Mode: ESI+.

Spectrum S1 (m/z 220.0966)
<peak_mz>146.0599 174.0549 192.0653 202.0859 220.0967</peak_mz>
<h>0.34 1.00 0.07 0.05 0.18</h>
<ann>"C9H8NO+ (loss of C3H6O2)" "C10H8NO2+ (loss of C2H6O)" "C10H10NO3+ (loss of C2H4)" "C12H12NO2+ (loss of H2O)" "C12H14NO3+ precursor"</ann>
Annotation: The ion is C12H14NO3+. (p = 1.00). It comes off at 4.0 min.

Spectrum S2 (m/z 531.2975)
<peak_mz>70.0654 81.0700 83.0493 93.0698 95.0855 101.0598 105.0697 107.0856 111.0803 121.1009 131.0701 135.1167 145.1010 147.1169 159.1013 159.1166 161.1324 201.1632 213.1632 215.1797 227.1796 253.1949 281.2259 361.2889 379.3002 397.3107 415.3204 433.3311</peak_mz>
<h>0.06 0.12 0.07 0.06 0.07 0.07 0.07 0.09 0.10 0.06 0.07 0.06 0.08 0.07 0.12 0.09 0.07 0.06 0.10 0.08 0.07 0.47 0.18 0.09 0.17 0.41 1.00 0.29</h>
<ann>"" "" "" "" "" "" "" "C8H11+" "" "C9H13+" "" "C10H15+" "C11H13+" "C11H15+" "" "C12H15+" "C12H17+" "C15H21+" "C16H21+" "C16H23+" "C17H23+" "C19H25+" "C21H29+" "" "" "" "" "C27H45O4+ (loss of H2O4S)"</ann>
Annotation: Level 3: related to the [M+H-H2O]+ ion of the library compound, CC(CCC(CCO)OS(=O)(=O)O)C1CCC2C3C(O)CC4CC(O)CCC4(C)C3CC(O)C12C, with +CH2O (+30.0106 Da). Ion formula C27H47O8S+. The link is tentative. It comes off at 4.1 min.

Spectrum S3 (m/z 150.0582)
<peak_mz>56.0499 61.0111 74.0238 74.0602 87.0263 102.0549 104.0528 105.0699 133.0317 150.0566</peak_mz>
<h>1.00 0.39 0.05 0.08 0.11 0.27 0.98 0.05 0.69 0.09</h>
<ann>"C3H6N+ (loss of C2H6O2S)" "C2H5S+ (loss of C3H7NO2)" "C2H4NO2+ (loss of C3H8S)" "C3H8NO+ (loss of C2H4OS)" "C4H7S+ (loss of CH5NO2)" "C4H8NO2+ (loss of CH4S)" "C4H10NS+ (loss of CH2O2)" "" "C5H9O2S+ (loss of NH3)" "C5H12NO2S+ precursor"</ann>
Annotation: [M+H]+, C5H11NO2S, CSCCC(N)C(=O)O, Methionine [level 2]. Belongs to Carboxylic acids and derivatives. It comes off at 3.8 min.

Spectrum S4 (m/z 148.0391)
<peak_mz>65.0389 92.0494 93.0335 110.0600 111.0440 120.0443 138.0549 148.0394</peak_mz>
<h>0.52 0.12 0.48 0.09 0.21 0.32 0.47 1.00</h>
<ann>"C5H5+ (loss of C3HNO2)" "C6H6N+ (loss of C2O2)" "C6H5O+ (loss of C2HNO)" "" "" "C7H6NO+ (loss of CO)" "" "C8H6NO2+ precursor"</ann>
Annotation: The ion is C8H6NO2+. (p = 1.00). It comes off at 3.7 min.

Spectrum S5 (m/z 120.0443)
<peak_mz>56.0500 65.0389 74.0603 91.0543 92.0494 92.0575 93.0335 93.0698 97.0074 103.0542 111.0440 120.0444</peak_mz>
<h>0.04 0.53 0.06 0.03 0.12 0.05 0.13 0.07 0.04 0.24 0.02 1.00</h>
<ann>"" "C5H5+ (loss of C2HNO)" "" "" "C6H6N+ (loss of CO)" "" "C6H5O+ (loss of HCN)" "" "" "" "" "C7H6NO+ precursor"</ann>
Annotation: The ion is C7H6NO+. (p = 0.95). It comes off at 3.7 min.
Possible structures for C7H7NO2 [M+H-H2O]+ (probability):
- 0.12 2-Aminobenzoic acid, Nc1ccccc1C(=O)O
- 0.06 4-aminobenzoic acid, Nc1ccc(C(=O)O)cc1
- 0.82 something else

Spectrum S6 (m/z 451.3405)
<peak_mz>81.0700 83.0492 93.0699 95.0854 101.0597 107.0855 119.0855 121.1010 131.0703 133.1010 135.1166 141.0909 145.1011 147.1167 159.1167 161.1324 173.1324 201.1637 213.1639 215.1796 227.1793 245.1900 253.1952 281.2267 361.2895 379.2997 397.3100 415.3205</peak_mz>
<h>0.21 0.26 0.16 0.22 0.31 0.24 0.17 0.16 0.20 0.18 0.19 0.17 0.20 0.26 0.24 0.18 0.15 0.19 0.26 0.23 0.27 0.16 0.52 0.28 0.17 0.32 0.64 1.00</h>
<ann>"C6H9+" "C5H7O+" "C7H9+" "C7H11+" "C5H9O2+" "C8H11+" "C9H11+" "C9H13+" "C6H11O3+" "C10H13+" "C10H15+" "C8H13O2+" "C11H13+" "C11H15+" "C12H15+" "C12H17+" "C13H17+" "C15H21+" "C16H21+" "C16H23+" "C17H23+" "C17H25O+" "" "" "C27H37+ (loss of H10O5)" "C27H39O+ (loss of H8O4)" "C27H41O2+ (loss of 3 H2O)" "C27H43O3+ (loss of 2 H2O)"</ann>
Annotation: Best ion formula, uncertain: C27H47O5+. Class: Steroids and steroid derivatives. (p = 0.80). It comes off at 4.1 min.

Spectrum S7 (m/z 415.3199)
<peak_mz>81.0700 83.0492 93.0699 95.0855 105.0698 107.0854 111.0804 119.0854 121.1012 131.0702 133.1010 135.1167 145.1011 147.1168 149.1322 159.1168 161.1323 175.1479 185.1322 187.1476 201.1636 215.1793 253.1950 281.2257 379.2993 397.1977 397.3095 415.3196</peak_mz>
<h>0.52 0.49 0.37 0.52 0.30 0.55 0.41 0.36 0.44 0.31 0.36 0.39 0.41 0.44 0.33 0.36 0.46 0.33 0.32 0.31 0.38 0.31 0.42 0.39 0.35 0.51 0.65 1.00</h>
<ann>"C6H9+" "" "C7H9+" "C7H11+" "C8H9+" "C8H11+" "" "C9H11+" "C9H13+" "" "C10H13+" "C10H15+" "C11H13+" "C11H15+" "C11H17+" "C12H15+" "C12H17+" "C13H19+" "C14H17+" "C14H19+" "C15H21+" "C16H23+" "C19H25+ (loss of C8H18O3)" "" "" "" "C27H41O2+ (loss of H2O)" "C27H43O3+ precursor"</ann>
Annotation: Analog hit: 24-oxocholesterol (LMST01010133) | CC(C)C(=O)CCC(C)C1CCC2C3CC=C4CC(O)CCC4(C)C3CCC12C | [M+H-H2O]+ | delta +31.9898 | +O2. Ion formula C27H43O3+. Treat the relationship as a lead only. It comes off at 4.0 min.

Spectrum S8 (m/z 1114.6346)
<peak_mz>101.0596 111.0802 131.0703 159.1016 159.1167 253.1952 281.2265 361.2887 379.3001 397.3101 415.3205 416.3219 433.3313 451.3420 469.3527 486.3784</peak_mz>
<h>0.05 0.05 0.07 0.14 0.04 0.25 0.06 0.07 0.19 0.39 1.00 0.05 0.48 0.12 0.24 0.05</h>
<ann>"C5H9O2+" "C7H11O+" "C6H11O3+" "C8H15O3+" "C12H15+" "C19H25+" "C21H29+" "C27H37+" "C27H39O+" "C27H41O2+" "C27H43O3+" "" "C27H45O4+" "" "" ""</ann>
Annotation: Likely formula C27H48O9S ([2M+NH4]+, ion C54H100NO18S2+). Class: Steroids and steroid derivatives. This ion alone may not settle the call. (p = 0.92). It comes off at 4.1 min.

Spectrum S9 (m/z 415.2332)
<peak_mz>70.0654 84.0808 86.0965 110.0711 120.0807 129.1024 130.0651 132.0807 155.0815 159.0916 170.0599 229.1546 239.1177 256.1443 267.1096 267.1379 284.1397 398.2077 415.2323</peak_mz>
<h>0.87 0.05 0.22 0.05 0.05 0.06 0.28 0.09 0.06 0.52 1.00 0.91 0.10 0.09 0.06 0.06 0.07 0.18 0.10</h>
<ann>"C4H8N+" "C5H10N+" "C5H12N+" "C5H8N3+" "C8H10N+" "C6H13N2O+" "C9H8N+" "C9H10N+" "C7H11N2O2+" "C10H11N2+" "C11H8NO+" "C11H21N2O3+ (loss of C11H10N2O)" "C15H15N2O+ (loss of C7H16N2O3)" "C15H18N3O+ (loss of C7H13NO3)" "C11H15N4O4+ (loss of C11H16)" "C18H19O2+ (loss of C4H12N4O2)" "C16H18N3O2+ (loss of C6H13NO2)" "C22H28N3O4+ (loss of NH3)" "C22H31N4O4+ precursor"</ann>
Annotation: Likely formula C22H30N4O4 ([M+H]+, ion C22H31N4O4+). (p = 0.98). It comes off at 3.6 min.
Possible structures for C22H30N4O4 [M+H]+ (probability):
- 0.49 CCC(C)C(NC(=O)C1CCCN1C(=O)C(N)Cc1c[nH]c2ccccc12)C(=O)O
- 0.05 CC(C)CC(NC(=O)C1CCCN1C(=O)C(N)Cc1c[nH]c2ccccc12)C(=O)O
- 0.46 something else

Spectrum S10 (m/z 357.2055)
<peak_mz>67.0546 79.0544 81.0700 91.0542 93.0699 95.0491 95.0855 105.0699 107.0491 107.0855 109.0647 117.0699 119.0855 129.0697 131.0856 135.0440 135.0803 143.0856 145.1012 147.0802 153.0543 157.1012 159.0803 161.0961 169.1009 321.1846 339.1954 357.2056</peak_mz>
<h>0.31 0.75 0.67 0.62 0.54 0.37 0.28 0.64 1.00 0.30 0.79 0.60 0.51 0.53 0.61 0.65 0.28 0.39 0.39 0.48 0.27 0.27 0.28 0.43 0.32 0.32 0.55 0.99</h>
<ann>"C5H7+" "C6H7+" "C6H9+" "C7H7+" "C7H9+" "C6H7O+" "C7H11+" "C8H9+" "C7H7O+" "C8H11+" "C7H9O+" "C9H9+" "C9H11+" "C10H9+" "C10H11+" "C8H7O2+" "C9H11O+" "C11H11+" "C11H13+" "C10H11O+" "C8H9O3+" "C12H13+" "C11H11O+ (loss of C11H18O3)" "C11H13O+ (loss of C11H16O3)" "C13H13+ (loss of C9H16O4)" "C22H25O2+ (loss of 2 H2O)" "C22H27O3+ (loss of H2O)" "C22H29O4+ precursor"</ann>
Annotation: The ion is C22H29O4+. (p = 0.94). It comes off at 4.1 min.

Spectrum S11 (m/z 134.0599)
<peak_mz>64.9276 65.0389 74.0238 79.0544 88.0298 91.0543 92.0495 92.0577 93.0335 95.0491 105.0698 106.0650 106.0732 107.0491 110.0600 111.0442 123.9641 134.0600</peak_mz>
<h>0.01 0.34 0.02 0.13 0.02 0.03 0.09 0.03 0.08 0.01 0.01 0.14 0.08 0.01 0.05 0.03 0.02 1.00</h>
<ann>"" "C5H5+ (loss of C3H3NO)" "" "C6H7+ (loss of C2HNO)" "" "C7H7+ (loss of HNCO)" "C6H6N+ (loss of C2H2O)" "" "C6H5O+ (loss of C2H3N)" "C6H7O+ (loss of C2HN)" "" "C7H8N+ (loss of CO)" "" "C7H7O+ (loss of HCN)" "" "" "" "C8H8NO+ precursor"</ann>
Annotation: The ion is C8H8NO+. May be an in-source fragment. (p = 1.00). It comes off at 3.9 min.

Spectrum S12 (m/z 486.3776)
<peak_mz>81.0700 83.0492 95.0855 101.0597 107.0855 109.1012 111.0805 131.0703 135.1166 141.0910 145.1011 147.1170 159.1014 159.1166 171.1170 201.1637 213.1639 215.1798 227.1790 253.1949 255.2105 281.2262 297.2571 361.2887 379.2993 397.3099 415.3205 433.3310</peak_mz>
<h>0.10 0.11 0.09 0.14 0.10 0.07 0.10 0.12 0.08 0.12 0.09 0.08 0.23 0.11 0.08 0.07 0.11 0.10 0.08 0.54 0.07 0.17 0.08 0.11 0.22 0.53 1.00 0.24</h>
<ann>"C6H9+" "C5H7O+" "C7H11+" "C5H9O2+" "C8H11+" "C8H13+" "C7H11O+" "C6H11O3+" "C10H15+" "C8H13O2+" "C11H13+" "C11H15+" "C8H15O3+" "C12H15+" "C13H15+" "C15H21+" "C16H21+" "C16H23+" "C17H23+" "C19H25+" "C19H27+" "" "" "" "" "C27H41O2+ (loss of H11NO4)" "C27H43O3+ (loss of H9NO3)" "C27H45O4+ (loss of 2 H2O + NH3)"</ann>
Annotation: The ion is C27H52NO6+. Class: Steroids and steroid derivatives. (p = 0.99). It comes off at 4.1 min.

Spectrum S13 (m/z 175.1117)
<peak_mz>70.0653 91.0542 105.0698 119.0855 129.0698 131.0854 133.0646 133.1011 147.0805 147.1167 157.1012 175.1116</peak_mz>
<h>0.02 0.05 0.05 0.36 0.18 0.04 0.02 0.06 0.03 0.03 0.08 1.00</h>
<ann>"" "C7H7+ (loss of C5H8O)" "C8H9+ (loss of C4H6O)" "C9H11+ (loss of C3H4O)" "C10H9+ (loss of C2H6O)" "C10H11+ (loss of C2H4O)" "C9H9O+ (loss of C3H6)" "C10H13+ (loss of C2H2O)" "C10H11O+ (loss of C2H4)" "C11H15+ (loss of CO)" "C12H13+ (loss of H2O)" "C12H15O+ precursor"</ann>
Annotation: The ion is C12H15O+. (p = 1.00). It comes off at 3.9 min.

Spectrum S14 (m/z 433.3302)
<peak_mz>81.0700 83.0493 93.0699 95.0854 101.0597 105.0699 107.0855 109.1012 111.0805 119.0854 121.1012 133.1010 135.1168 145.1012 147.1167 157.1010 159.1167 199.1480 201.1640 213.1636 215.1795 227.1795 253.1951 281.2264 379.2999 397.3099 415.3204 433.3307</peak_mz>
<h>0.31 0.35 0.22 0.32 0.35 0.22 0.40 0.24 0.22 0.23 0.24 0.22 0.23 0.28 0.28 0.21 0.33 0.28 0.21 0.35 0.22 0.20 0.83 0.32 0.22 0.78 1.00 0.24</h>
<ann>"C6H9+" "C5H7O+" "C7H9+" "C7H11+" "C5H9O2+" "C8H9+" "C8H11+" "C8H13+" "C7H11O+" "C9H11+" "C9H13+" "C10H13+" "C10H15+" "C11H13+" "C11H15+" "C12H13+" "C12H15+" "C15H19+" "C15H21+" "C16H21+" "C16H23+" "C17H23+" "" "" "C27H39O+ (loss of 3 H2O)" "C27H41O2+ (loss of 2 H2O)" "C27H43O3+ (loss of H2O)" "C27H45O4+ precursor"</ann>
Annotation: The ion is C27H45O4+. (p = 1.00). It comes off at 4.1 min.

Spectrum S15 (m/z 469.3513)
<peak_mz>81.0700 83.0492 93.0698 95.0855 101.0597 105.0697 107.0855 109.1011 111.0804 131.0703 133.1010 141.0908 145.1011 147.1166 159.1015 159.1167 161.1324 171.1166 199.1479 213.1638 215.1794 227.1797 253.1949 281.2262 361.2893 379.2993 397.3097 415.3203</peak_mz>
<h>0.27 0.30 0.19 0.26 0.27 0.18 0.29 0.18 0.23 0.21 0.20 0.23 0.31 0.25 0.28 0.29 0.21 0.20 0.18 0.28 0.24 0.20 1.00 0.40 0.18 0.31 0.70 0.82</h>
<ann>"" "" "" "C7H11+" "" "C8H9+" "C8H11+" "C8H13+" "" "" "C10H13+" "" "C11H13+" "C11H15+" "" "C12H15+" "C12H17+" "C13H15+" "C15H19+" "C16H21+" "C16H23+" "C17H23+" "C19H25+" "" "" "C27H39O+ (loss of H10O5)" "C27H41O2+ (loss of H8O4)" "C27H43O3+ (loss of 3 H2O)"</ann>
Annotation: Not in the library, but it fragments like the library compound (CC(CCC(O)CCO)C1CCC2C3C(O)CC4CC(O)CCC4(C)C3CC(O)C12C) offset by +30.0106 = +CH2O. So [M+H]+ of C27H48O6. The formula is firmer than the structure. It comes off at 4.1 min.

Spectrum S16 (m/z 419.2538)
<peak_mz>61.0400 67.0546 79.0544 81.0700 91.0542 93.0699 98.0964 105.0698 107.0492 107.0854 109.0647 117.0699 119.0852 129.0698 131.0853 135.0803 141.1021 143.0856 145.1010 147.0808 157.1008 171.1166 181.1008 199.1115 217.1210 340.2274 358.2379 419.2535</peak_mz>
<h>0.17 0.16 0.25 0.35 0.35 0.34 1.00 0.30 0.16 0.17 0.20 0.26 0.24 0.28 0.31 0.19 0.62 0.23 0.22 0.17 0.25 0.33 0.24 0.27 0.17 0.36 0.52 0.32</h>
<ann>"" "C5H7+" "C6H7+" "C6H9+" "C7H7+" "C7H9+" "C6H12N+" "C8H9+" "C7H7O+" "C8H11+" "C7H9O+" "C9H9+" "C9H11+" "C10H9+" "C10H11+" "C9H11O+" "C7H13N2O+" "C11H11+" "C11H13+" "C10H11O+" "C12H13+" "C13H15+" "C14H13+" "C14H15O+" "" "C22H30NO2+ (loss of CH5NO3)" "C22H32NO3+ (loss of CH3NO2)" "C23H35N2O5+ precursor"</ann>
Annotation: Best ion formula, uncertain: C23H35N2O5+. (p = 0.80). It comes off at 4.0 min.

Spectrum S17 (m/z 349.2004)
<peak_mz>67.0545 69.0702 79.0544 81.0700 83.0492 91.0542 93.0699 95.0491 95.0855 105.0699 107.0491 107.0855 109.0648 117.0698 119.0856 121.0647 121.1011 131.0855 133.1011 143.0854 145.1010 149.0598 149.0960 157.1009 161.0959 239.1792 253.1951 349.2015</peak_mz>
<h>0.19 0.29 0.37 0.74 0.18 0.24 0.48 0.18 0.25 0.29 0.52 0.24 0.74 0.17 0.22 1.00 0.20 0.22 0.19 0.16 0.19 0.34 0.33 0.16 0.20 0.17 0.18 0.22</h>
<ann>"C5H7+" "C5H9+" "C6H7+" "C6H9+" "C5H7O+" "C7H7+" "C7H9+" "C6H7O+" "C7H11+" "C8H9+" "C7H7O+" "C8H11+" "C7H9O+" "C9H9+" "C9H11+" "C8H9O+" "C9H13+" "C10H11+" "C10H13+" "C11H11+" "C11H13+" "C9H9O2+" "C10H13O+" "C12H13+ (loss of C8H16O5)" "C11H13O+ (loss of C9H16O4)" "C18H23+ (loss of C2H6O5)" "C19H25+ (loss of CH4O5)" "C20H29O5+ precursor"</ann>
Annotation: Likely formula C20H28O5 ([M+H]+, ion C20H29O5+). (p = 0.82). It comes off at 4.1 min.

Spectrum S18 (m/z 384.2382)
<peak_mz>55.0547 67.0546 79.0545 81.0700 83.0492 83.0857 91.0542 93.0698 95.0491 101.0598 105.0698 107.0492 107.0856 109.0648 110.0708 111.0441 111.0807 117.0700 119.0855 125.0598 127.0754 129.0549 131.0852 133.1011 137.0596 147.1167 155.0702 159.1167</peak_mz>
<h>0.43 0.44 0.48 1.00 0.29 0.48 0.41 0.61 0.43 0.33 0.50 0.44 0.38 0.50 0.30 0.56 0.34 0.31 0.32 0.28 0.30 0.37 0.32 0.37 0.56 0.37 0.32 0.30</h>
<ann>"C4H7+" "C5H7+" "C6H7+" "C6H9+" "C5H7O+" "C6H11+" "C7H7+" "C7H9+" "C6H7O+" "C5H9O2+" "C8H9+" "C7H7O+" "C8H11+" "C7H9O+" "" "C6H7O2+" "C7H11O+" "C9H9+" "C9H11+" "C7H9O2+" "C7H11O2+" "C6H9O3+" "C10H11+" "C10H13+" "C8H9O2+" "C11H15+" "C8H11O3+" "C12H15+"</ann>
Annotation: The ion is C20H34NO6+. (p = 1.00). It comes off at 3.9 min.

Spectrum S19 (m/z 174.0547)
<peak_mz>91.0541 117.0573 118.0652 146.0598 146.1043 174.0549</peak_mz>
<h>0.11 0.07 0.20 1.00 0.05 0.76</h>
<ann>"C7H7+ (loss of C3HNO2)" "" "C8H8N+ (loss of C2O2)" "C9H8NO+ (loss of CO)" "" "C10H8NO2+ precursor"</ann>
Annotation: The ion is C10H8NO2+. (p = 1.00). It comes off at 4.0 min.

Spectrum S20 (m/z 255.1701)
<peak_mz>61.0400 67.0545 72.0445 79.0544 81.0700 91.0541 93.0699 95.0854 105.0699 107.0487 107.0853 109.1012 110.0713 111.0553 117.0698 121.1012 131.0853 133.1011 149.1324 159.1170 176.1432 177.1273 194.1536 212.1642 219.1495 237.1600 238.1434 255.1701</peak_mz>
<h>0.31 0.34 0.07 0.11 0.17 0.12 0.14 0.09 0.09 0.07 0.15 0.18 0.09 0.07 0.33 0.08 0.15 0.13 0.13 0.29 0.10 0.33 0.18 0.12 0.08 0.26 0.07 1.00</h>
<ann>"" "C5H7+ (loss of C8H16N2O3)" "C3H6NO+ (loss of C10H17NO2)" "C6H7+ (loss of C7H16N2O3)" "C6H9+ (loss of C7H14N2O3)" "C7H7+ (loss of C6H16N2O3)" "C7H9+ (loss of C6H14N2O3)" "C7H11+ (loss of C6H12N2O3)" "C8H9+ (loss of C5H14N2O3)" "C7H7O+ (loss of C6H16N2O2)" "C8H11+ (loss of C5H12N2O3)" "C8H13+ (loss of C5H10N2O3)" "" "C5H7N2O+ (loss of C8H16O2)" "C9H9+ (loss of C4H14N2O3)" "C9H13+ (loss of C4H10N2O3)" "C10H11+ (loss of C3H12N2O3)" "C10H13+ (loss of C3H10N2O3)" "C11H17+ (loss of C2H6N2O3)" "C12H15+ (loss of CH8N2O3)" "C12H18N+ (loss of CH5NO3)" "C12H17O+ (loss of CH6N2O2)" "C12H20NO+ (loss of CH3NO2)" "C12H22NO2+ (loss of HNCO)" "C13H19N2O+ (loss of 2 H2O)" "C13H21N2O2+ (loss of H2O)" "C13H20NO3+ (loss of NH3)" "C13H23N2O3+ precursor"</ann>
Annotation: Best ion formula, uncertain: C13H23N2O3+. (p = 0.70). It comes off at 3.7 min.

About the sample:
Source given for the study: environmental samples
Instrument: Q Exactive
Preparation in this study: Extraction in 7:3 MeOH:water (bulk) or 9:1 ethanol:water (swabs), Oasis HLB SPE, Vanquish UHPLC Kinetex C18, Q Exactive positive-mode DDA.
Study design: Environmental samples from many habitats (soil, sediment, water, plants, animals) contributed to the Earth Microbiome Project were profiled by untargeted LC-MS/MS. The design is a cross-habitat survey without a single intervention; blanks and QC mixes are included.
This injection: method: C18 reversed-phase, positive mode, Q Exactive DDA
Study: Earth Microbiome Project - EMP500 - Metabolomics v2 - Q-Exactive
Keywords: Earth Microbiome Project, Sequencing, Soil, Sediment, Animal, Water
